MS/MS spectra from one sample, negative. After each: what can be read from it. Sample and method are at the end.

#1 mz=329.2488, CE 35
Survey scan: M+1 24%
strong (>30%): 59.0134 [C2H3O2-] 329.2476 [precursor]
medium (5-30%): 83.0498 [C5H7O-] 231.2110 [C17H27- (C5H6O2 lost)] 285.2575 [C21H33- (CO2 lost)]
weak (<5%): 71.0135 97.0654 117.0704 121.1018 127.0757 135.1172 [C10H15- (C12H18O2 lost)] 149.1330 [C11H17- (C11H16O2 lost)] 163.0759 163.1488 175.1486 [C13H19- (C9H14O2 lost)] 177.1639 [C13H21- (C9H12O2 lost)] 205.1961 251.2005
[M-H]- of C22H34O2. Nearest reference: FA 22:5; the fit is partial. Double-bond position and branching are not determined. Belongs to fatty acid. tR 59 s.

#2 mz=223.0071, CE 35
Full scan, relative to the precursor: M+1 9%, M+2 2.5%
strong (>30%): 143.0496 [C10H7O- (SO3 lost)]
medium (5-30%): 59.0134 [C2H3O2- (C8H4O2S lost)] 74.9903 [C2H3OS- (C8H4O3 lost)] 79.9569 93.0009
weak (<5%): 59.9669 95.0133 96.9596 112.9795 114.9769 149.0089 178.9479 223.0064 [precursor]
C10H7O4S-; most likely C10H8O4S as [M-H]-. No structure assigned. Likely class: Naphthalenes. Estimated probability 1.00. tR 50 s.
Candidates for C10H8O4S [M-H]-, with the chance of each: 0.10 2-naphthyl sulfate, O=S(=O)(O)Oc1ccc2ccccc2c1 | 0.07 naphthalen-1-yl hydrogen sulfate, O=S(=O)(O)Oc1cccc2ccccc12 | 0.83 other

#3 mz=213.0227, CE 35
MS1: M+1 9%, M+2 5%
strong (>30%): 133.0653 [C9H9O- (SO3 lost)]
medium (5-30%): 79.9569
weak (<5%): 59.0134 80.9648 118.9236 132.0574 213.0218 [precursor]
C9H9O4S-; most likely C9H10O4S as [M-H]-. No structure assigned. Likely class: Organic sulfuric acids and derivatives. Estimated probability 1.00. tR 50 s.
Candidates for C9H10O4S [M-H]-, with the chance of each: 0.13 (4-prop-1-enylphenyl) hydrogen sulfate, CC=Cc1ccc(OS(=O)(=O)O)cc1 (in silico) | 0.87 other

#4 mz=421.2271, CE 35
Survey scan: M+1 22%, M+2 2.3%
strong (>30%): 80.9647 [HO3S-]
medium (5-30%): 421.2261 [precursor]
weak (<5%): 96.9596
C20H37O7S-; most likely C20H38O7S as [M-H]-. No structure assigned. Likely class: Fatty Acyls. Estimated probability 0.99. tR 50 s.
Candidates for C20H38O7S [M-H]-, with the chance of each: 0.30 Docusate, CCCCC(CC)COC(=O)CC(C(=O)OCC(CC)CCCC)S(=O)(=O)O | 0.12 1,4-dioctoxy-1,4-dioxobutane-2-sulfonic acid, CCCCCCCCOC(=O)CC(C(=O)OCCCCCCCC)S(=O)(=O)O | 0.08 CC(COC(=O)CC(C(=O)OCC(C)CC(C)(C)C)S(=O)(=O)O)CC(C)(C)C | 0.07 3,4-bis(2-ethylhexoxy)-1,4-dioxobutane-1-sulfonic acid, CCCCC(CC)COC(=O)C(CC(=O)S(=O)(=O)O)OCC(CC)CCCC | 0.04 1,4-bis(6-methylheptoxy)-1,4-dioxobutane-2-sulfonic acid, CC(C)CCCCCOC(=O)CC(C(=O)OCCCCCC(C)C)S(=O)(=O)O | 0.39 other

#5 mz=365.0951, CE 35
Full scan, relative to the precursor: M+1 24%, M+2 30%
strong (>30%): 337.0992 [C21H18ClO2- (CO lost)] 365.0939 [precursor]
medium (5-30%): 171.0446 [C11H7O2- (C11H11ClO lost)] 173.0602 [C11H9O2- (C11H9ClO lost)] 184.0524 [C12H8O2-•] 186.0316 [C11H6O3-•] 187.0394 199.0395 [C12H7O3- (C10H11Cl lost)] 199.0758 [C13H11O2- (C9H7ClO lost)] 200.0472 [C12H8O3-•] 201.0550 [C12H9O3- (C10H9Cl lost)] 209.0600 [C14H9O2- (C8H9ClO lost)] 212.0471 [C13H8O3-•] 227.0706 [C14H11O3- (C8H7Cl lost)]
weak (<5%): 145.0290 [C9H5O2-] 158.0368 [C10H6O2-•] 174.0316 [C10H6O3-•] 213.0550 [C13H9O3- (C9H9Cl lost)]
[M-H]- of Atovaquone (C22H19ClO3); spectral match. O=C1C(=O)c2ccccc2C(O)=C1C1CCC(c2ccc(Cl)cc2)CC1. Compound class: Benzenoids > Naphthalenes. tR 55 s.

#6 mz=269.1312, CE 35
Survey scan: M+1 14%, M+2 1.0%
strong (>30%): 62.9638 269.1308 [precursor]
medium (5-30%): 78.9587 [O3P- (C14H22 lost)] 267.1151
weak (<5%): 97.0655 225.2219 251.1203
C14H22O3P-; most likely C14H23O3P as [M-H]-. No structure assigned. Likely class: Benzene and substituted derivatives. Estimated probability 0.92. tR 61 s.
Candidates for C14H23O3P [M-H]-, with the chance of each: 0.06 (2,4-ditert-butylphenyl) dihydrogen phosphite, CC(C)(C)c1ccc(OP(O)O)c(C(C)(C)C)c1 | 0.05 8-phenyloctyl dihydrogen phosphite, OP(O)OCCCCCCCCc1ccccc1 | 0.89 other

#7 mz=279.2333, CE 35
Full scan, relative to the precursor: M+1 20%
strong (>30%): 279.2324 [precursor]
weak (<5%): 59.0135 [C2H3O2-] 71.0136 [C3H3O2-] 120.9439 261.2224
The ion is C18H31O2-. May be an in-source fragment. Estimated probability 1.00. tR 59 s.

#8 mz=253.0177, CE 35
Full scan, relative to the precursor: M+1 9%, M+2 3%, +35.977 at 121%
strong (>30%): 79.9572 158.0372 [C10H6O2-•] 173.0606 [C11H9O2- (SO3 lost)]
medium (5-30%): 253.0176 [precursor]
weak (<5%): 59.0136 68.9955 89.0242 142.9799
C11H9O5S-; most likely C11H10O5S as [M-H]-. No structure assigned. Likely class: Naphthalenes. Estimated probability 1.00. tR 51 s.

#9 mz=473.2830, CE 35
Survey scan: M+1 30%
strong (>30%): 473.2811 [precursor]
medium (5-30%): 205.1589 [C14H21O-]
weak (<5%): 78.9586 206.1623 267.1146 [C14H20O3P-] 457.2509 458.2575
C28H42O4P-; most likely C28H43O4P as [M-H]-. No structure assigned. Estimated probability 0.97. tR 50 s.
Candidates for C28H43O4P [M-H]-, with the chance of each: 0.44 bis(2,4-ditert-butylphenyl) hydrogen phosphate, CC(C)(C)c1ccc(OP(=O)(O)Oc2ccc(C(C)(C)C)cc2C(C)(C)C)c(C(C)(C)C)c1 | 0.11 bis(3,5-ditert-butyl-4-hydroxyphenyl)phosphinic acid, CC(C)(C)c1cc(P(=O)(O)c2cc(C(C)(C)C)c(O)c(C(C)(C)C)c2)cc(C(C)(C)C)c1O | 0.04 bis(3,5-ditert-butylphenyl) hydrogen phosphate, CC(C)(C)c1cc(OP(=O)(O)Oc2cc(C(C)(C)C)cc(C(C)(C)C)c2)cc(C(C)(C)C)c1 | 0.41 other

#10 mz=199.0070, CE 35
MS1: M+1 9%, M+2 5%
strong (>30%): 119.0496 [C8H7O- (SO3 lost)]
medium (5-30%): 79.9569
weak (<5%): 199.0063 [precursor]
C8H7O4S-; most likely C8H8O4S as [M-H]-. No structure assigned. Likely class: Organic sulfuric acids and derivatives. Estimated probability 1.00. tR 49 s.
Candidates for C8H8O4S [M-H]-, with the chance of each: 0.18 4-vinylphenol sulfate, C=Cc1ccc(OS(=O)(=O)O)cc1 | 0.05 (3-ethenylphenyl)oxidanesulfonic acid, C=Cc1cccc(OS(=O)(=O)O)c1 | 0.77 other

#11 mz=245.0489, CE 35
strong (>30%): 165.0914 [C10H13O2- (SO3 lost)]
medium (5-30%): 59.0134 [C2H3O2- (C8H10O3S lost)] 79.9569 80.9648 [HO3S- (C10H12O2 lost)] 122.0367 245.0480 [precursor]
weak (<5%): 68.9956 87.0084 96.9598 [HO4S- (C10H12O lost)] 99.0087 121.0288 [C7H5O2- (C3H8O3S lost)] 131.0710 135.0813 142.9439 147.0809 [C10H11O- (H2O4S lost)] 150.0320 165.0555 200.8593
C10H13O5S-; most likely C10H14O5S as [M-H]-. No structure assigned. Likely class: Organic sulfuric acids and derivatives. Estimated probability 0.96. tR 56 s.
Candidates for C10H14O5S [M-H]-, with the chance of each: 0.28 (3-tert-butyl-4-hydroxyphenyl) hydrogen sulfate, CC(C)(C)c1cc(OS(=O)(=O)O)ccc1O | 0.06 (2-tert-butyl-4-hydroxyphenyl) hydrogen sulfate, CC(C)(C)c1cc(O)ccc1OS(=O)(=O)O (in silico) | 0.66 other

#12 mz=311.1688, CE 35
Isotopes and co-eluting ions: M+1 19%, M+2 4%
strong (>30%): 183.0114 [C8H7O3S- (C9H20 lost)] 311.1677 [precursor]
weak (<5%): 79.9570 119.0497 170.0037 184.0189 197.0271 198.0349
C17H27O3S-; most likely C17H28O3S as [M-H]-. No structure assigned. Likely class: Benzene and substituted derivatives. Estimated probability 0.99. tR 56 s.
Candidates for C17H28O3S [M-H]-, with the chance of each: 0.13 4-undecan-3-ylbenzenesulfonic acid, CCCCCCCCC(CC)c1ccc(S(=O)(=O)O)cc1 | 0.11 4-undecan-6-ylbenzenesulfonic acid, CCCCCC(CCCCC)c1ccc(S(=O)(=O)O)cc1 | 0.07 C11-LAS, CCCCCCC(CCCC)c1ccc(S(=O)(=O)O)cc1 | 0.07 4-undecan-2-ylbenzenesulfonic acid, CCCCCCCCCC(C)c1ccc(S(=O)(=O)O)cc1 | 0.62 other

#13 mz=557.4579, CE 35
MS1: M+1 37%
strong (>30%): 557.4558 [precursor]
medium (5-30%): 221.1538 [C14H21O2-] 278.2238 [C18H30O2-•] 279.2317 [C18H31O2-] 495.4556 [C35H59O- (CH2O3 lost)] 539.4453 [C36H59O3- (H2O lost)]
weak (<5%): 61.9394 61.9414 71.0135 [C3H3O2-] 207.1380 [C13H19O2-] 227.2007 [C14H27O2-] 235.1700 [C15H23O2-] 277.2161 [C18H29O2-] 373.3466 [C26H45O- (C10H16O3 lost)] 465.4247 483.4311 513.4666 [C35H61O2- (CO2 lost)] 540.4514
The ion is C36H61O4-. Likely class: Fatty Acyls. Estimated probability 1.00. tR 61 s.

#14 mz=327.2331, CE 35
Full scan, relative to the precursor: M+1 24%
strong (>30%): 59.0134 [C2H3O2-] 283.2419 [C21H31- (CO2 lost)] 327.2319 [precursor]
medium (5-30%): 107.0861 [C8H11-] 121.1017 [C9H13-] 133.1016 [C10H13- (C12H18O2 lost)] 135.1174 [C10H15- (C12H16O2 lost)] 147.1173 [C11H15- (C11H16O2 lost)] 149.1332 [C11H17- (C11H14O2 lost)] 163.1486 [C12H19- (C10H12O2 lost)] 175.1487 [C13H19- (C9H12O2 lost)] 177.1641 [C13H21- (C9H10O2 lost)] 229.1953 [C17H25- (C5H6O2 lost)] 249.1848 [C16H25O2- (C6H6 lost)]
weak (<5%): 83.0499 [C5H7O-] 105.0706 [C8H9-] 119.0862 161.1334 [C12H17- (C10H14O2 lost)]
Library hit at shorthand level: FA 22:6 | C22H32O2 | [M-H]-. Class: fatty acid. tR 59 s.

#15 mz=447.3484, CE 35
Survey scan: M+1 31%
strong (>30%): 229.9958 403.3571 [C27H47O2- (CO2 lost)] 447.3466 [precursor]
medium (5-30%): 279.2318 [C18H31O2- (C10H16O2 lost)] 350.0405 368.0505 385.3463 [C27H45O- (CH2O3 lost)] 429.3362 [C28H45O3- (H2O lost)]
weak (<5%): 59.0134 [C2H3O2-] 71.0135 83.0498 [C5H7O-] 96.9596 97.0654 125.0966 169.0863 306.0686 335.0175 404.3605
C28H47O4-; most likely C28H48O4 as [M-H]-. No structure assigned. Likely class: Fatty Acyls. Estimated probability 0.94. tR 61 s.

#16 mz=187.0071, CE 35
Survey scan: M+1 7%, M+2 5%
strong (>30%): 107.0497 [C7H7O- (SO3 lost)]
medium (5-30%): 79.9569
weak (<5%): 80.9647 [HO3S- (C7H6O lost)] 187.0064 [precursor]
C7H7O4S-; most likely C7H8O4S as [M-H]-. No structure assigned. Likely class: Organic sulfuric acids and derivatives. Estimated probability 1.00. tR 51 s.
Candidates for C7H8O4S [M-H]-, with the chance of each: 0.47 p-Cresol sulfate, Cc1ccc(OS(=O)(=O)O)cc1 | 0.05 o-cresol sulfate, Cc1ccccc1OS(=O)(=O)O | 0.48 other

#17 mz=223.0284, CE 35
strong (>30%): 74.9903 [C2H3OS- (C5H8O5 lost)] 93.0008 [C2H5O2S- (C5H6O4 lost)] 149.0089 [C4H5O6- (C3H6S lost)] 223.0274 [precursor]
medium (5-30%): 59.9669
weak (<5%): 150.9881 206.9961
Ion C7H11O6S-; neutral C7H12O6S, RDBE 2; structure open. tR 58 s.

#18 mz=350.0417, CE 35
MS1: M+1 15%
strong (>30%): 57.9753 [CNS-] 306.0689 [C14H10F2N3O3- (CS lost)] 319.0221 [C14H7F2N3O2S-•] 335.0166 [C14H7F2N3O3S-•] 350.0405 [precursor]
medium (5-30%): 59.0135 [C2H3O2-] 79.9571 83.9671 [C3OS-•] 96.9595 183.0434 [C12H7O2- (C3H3F2N3OS lost)] 206.2427 250.0422 [C11H6F2N3O2- (C4H4OS lost)] 263.0503 [C14H9F2O3- (CHN3S lost)] 268.0176 287.0496 [C14H7F2N3O2-•] 291.0452 [C13H7F2N3O3-•] 320.0299 [C14H8F2N3O2S- (CH2O lost)] 334.0095 [C14H6F2N3O3S- (CH4 lost)]
Precursor ion composition C15H10F2N3O3S-; no structure assigned. tR 56 s.

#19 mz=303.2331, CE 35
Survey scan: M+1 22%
strong (>30%): 59.0134 [C2H3O2-] 303.2326 [precursor]
medium (5-30%): 83.0498 [C5H7O-] 205.1956 [C15H25- (C5H6O2 lost)] 259.2425 [C19H31- (CO2 lost)]
weak (<5%): 71.0135 [C3H3O2-] 71.9443 81.0341 97.0655 141.0918 163.0766 177.0919 [C11H13O2- (C9H18 lost)] 177.1653 231.2116 [C17H27- (C3H4O2 lost)] 285.2234
C20H31O2-; most likely C20H32O2 as [M-H]-. No structure assigned. Likely class: Fatty Acyls. Estimated probability 0.95. tR 59 s.

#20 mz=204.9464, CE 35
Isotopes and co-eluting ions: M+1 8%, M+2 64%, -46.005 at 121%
strong (>30%): 89.0028 124.9794 160.9560 [C6H3Cl2O- (CO2 lost)]
medium (5-30%): 125.0239 204.9455 [precursor]
weak (<5%): 51.0130 59.0135 79.9571 81.0343 180.9616
The ion is C7H3Cl2O3-. Likely class: Benzene and substituted derivatives. Estimated probability 1.00. tR 54 s.

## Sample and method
Source: Homo sapiens
MS platform: Thermo Orbitrap Fusion Lumos Tribrid
Treatment: CD19 CAR T cell therapy
Material: bone marrow serum
Time: day 28 after CAR T infusion
Clinical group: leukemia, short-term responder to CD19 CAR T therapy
Method: HILIC negative
Sample: outcome: Short term responders
Dataset: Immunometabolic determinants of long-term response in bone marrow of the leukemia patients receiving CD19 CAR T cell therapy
